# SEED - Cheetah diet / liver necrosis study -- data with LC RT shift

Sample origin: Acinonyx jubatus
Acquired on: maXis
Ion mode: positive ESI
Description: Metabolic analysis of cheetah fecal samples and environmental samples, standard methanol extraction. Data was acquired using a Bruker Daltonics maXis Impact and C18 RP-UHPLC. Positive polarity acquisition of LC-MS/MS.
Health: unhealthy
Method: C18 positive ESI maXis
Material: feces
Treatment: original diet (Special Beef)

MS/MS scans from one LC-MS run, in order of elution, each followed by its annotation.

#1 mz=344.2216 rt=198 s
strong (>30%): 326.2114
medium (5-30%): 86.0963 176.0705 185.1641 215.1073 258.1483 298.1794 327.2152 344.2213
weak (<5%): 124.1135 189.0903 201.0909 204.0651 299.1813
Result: Composition C21H30NO3+; not identified further. Confidence 0.93.
Peak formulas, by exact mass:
  344.2213 precursor
  326.2114 C21H28NO2+ loss of H2O
  298.1794 C19H24NO2+ loss of C2H6O
  258.1483 C16H20NO2+ loss of C5H10O
  176.0705 C10H10NO2+ loss of C11H20O
  86.0963 C5H12N+

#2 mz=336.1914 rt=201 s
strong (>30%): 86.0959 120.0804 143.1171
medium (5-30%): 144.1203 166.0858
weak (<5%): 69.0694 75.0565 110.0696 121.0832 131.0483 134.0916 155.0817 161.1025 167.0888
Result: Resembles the [M+H]+ spectrum of Valylphenylalanine (CC(C)C(N)C(=O)NC(Cc1ccccc1)C(=O)O, m/z 265.1547); the precursor differs by +C3H5NO. Ion C17H26N3O4+, neutral C17H25N3O4. The scaffold is a hypothesis.
Peak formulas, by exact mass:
  166.0858 C9H12NO2+ loss of C8H14N2O2
  143.1171 C7H15N2O+ loss of C10H11NO3
  131.0483 C9H7O+
  120.0804 C8H10N+

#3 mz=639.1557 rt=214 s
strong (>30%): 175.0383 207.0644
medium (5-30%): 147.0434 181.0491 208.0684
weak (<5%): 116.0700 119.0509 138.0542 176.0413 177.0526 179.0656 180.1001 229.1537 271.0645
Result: Composition C28H31O17+; not identified further. Likely class: Organooxygen compounds. Confidence 0.99.
Peak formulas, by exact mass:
  207.0644 C11H11O4+
  181.0491 C9H9O4+
  175.0383 C10H7O3+
  147.0434 C9H7O2+

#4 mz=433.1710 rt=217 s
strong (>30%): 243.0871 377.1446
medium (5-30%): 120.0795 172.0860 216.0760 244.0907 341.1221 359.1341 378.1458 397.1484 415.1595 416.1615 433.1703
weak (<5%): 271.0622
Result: C20H25N4O7+; most likely C20H24N4O7 as [M+H]+. No structure assigned. Likely class: Pteridines and derivatives. Confidence 0.97.
Structure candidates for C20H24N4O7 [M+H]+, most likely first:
  CCC(=O)OC(Cn1c2nc(=O)[nH]c(=O)c-2nc2cc(C)c(C)cc21)C(O)C(O)CO: 0.12
  CCC(=O)OCC(O)C(O)C(O)Cn1c2nc(=O)[nH]c(=O)c-2nc2cc(C)c(C)cc21 (in silico): 0.05
  CCC(=O)n1c(=O)nc2n(CC(O)C(O)C(O)CO)c3cc(C)c(C)cc3nc-2c1=O (in silico): 0.03
  something else: 0.80
Peak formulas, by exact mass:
  433.1703 precursor
  415.1595 C20H23N4O6+ loss of H2O
  397.1484 C20H21N4O5+ loss of 2 H2O
  377.1446 C17H21N4O6+ loss of C3H4O
  359.1341 C17H19N4O5+ loss of C3H6O2
  341.1221 C17H17N4O4+ loss of C3H8O3
  243.0871 C12H11N4O2+ loss of C8H14O5
  216.0760 C11H10N3O2+
  172.0860 C10H10N3+
  120.0795 C8H10N+

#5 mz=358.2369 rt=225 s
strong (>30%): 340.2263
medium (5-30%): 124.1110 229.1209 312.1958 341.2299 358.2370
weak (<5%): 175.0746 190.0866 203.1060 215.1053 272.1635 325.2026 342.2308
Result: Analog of butorphanol (Oc1ccc2c(c1)C13CCCCC1(O)C(C2)N(CC1CCC1)CC3); mass difference +30.0106, +CH2O. Formula C22H31NO3, [M+H]+. The link is tentative.
Peak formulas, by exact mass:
  358.2370 precursor
  340.2263 C22H30NO2+ loss of H2O
  312.1958 C20H26NO2+ loss of C2H6O
  272.1635 C17H22NO2+ loss of C5H10O
  229.1209 C15H17O2+ loss of C7H15NO
  215.1053 C14H15O2+ loss of C8H17NO
  203.1060 C13H15O2+ loss of C9H17NO
  190.0866 C11H12NO2+ loss of C11H20O
  175.0746 C11H11O2+ loss of C11H21NO
  124.1110 C8H14N+

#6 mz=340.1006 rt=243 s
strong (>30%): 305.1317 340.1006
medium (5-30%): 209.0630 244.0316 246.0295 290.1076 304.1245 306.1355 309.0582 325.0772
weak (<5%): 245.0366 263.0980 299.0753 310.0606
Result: C19H16ClFN3+; most likely C19H15ClFN3 as [M+H]+. No structure assigned. Likely class: Benzodiazepines. Confidence 0.98.
Structure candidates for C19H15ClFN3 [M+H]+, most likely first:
  Cc1nc(C)n2c1CN=C(c1ccccc1F)c1cc(Cl)ccc1-2: 0.13
  Cc1nc2n(c1C)-c1ccc(Cl)cc1C(c1ccccc1F)=NC2: 0.04
  something else: 0.83
Peak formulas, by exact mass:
  340.1006 precursor
  309.0582 C18H11ClFN2+ loss of CH5N
  305.1317 C19H16FN3+•
  304.1245 C19H15FN3+ loss of HCl
  290.1076 C18H13FN3+ loss of CH3Cl
  263.0980 C17H12FN2+ loss of C2H4ClN
  244.0316 C14H8ClFN+ loss of C5H8N2
  209.0630 C14H8FN+•

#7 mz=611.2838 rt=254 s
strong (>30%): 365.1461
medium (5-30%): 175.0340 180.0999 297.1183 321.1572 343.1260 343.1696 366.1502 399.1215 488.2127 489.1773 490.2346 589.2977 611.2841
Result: C33H40N4NaO6+; most likely C33H40N4O6 as [M+Na]+. No structure assigned. Likely class: Tetrapyrroles and derivatives. Confidence 0.94.
Structure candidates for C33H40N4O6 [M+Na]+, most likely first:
  C=CC1=C(C)C(CC2=NC(=Cc3[nH]c(CC4NC(=O)C(C)=C4CC)c(C)c3CCC(=O)O)C(CCC(=O)O)=C2C)NC1=O: 0.42
  something else: 0.58
Peak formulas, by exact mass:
  611.2841 precursor
  489.1773 C26H25N4O6+ loss of C7H15Na
  488.2127 C26H31N3NaO5+ loss of C7H9NO
  399.1215 C25H19O5+
  343.1696 C24H23O2+
  343.1260 C16H20N2NaO5+
  297.1183 C12H17N4O5+
  175.0340 C5H7N2O5+

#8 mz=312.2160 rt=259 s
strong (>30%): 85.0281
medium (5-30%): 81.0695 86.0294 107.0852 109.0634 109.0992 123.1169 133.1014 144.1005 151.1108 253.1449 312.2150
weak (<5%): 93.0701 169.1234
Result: Composition C17H30NO4+; not identified further. Confidence 1.00.
Peak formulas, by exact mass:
  312.2150 precursor
  151.1108 C10H15O+ loss of C7H15NO3
  133.1014 C10H13+ loss of C7H17NO4
  123.1169 C9H15+ loss of C8H15NO4
  107.0852 C8H11+
  93.0701 C7H9+
  85.0281 C4H5O2+
  81.0695 C6H9+
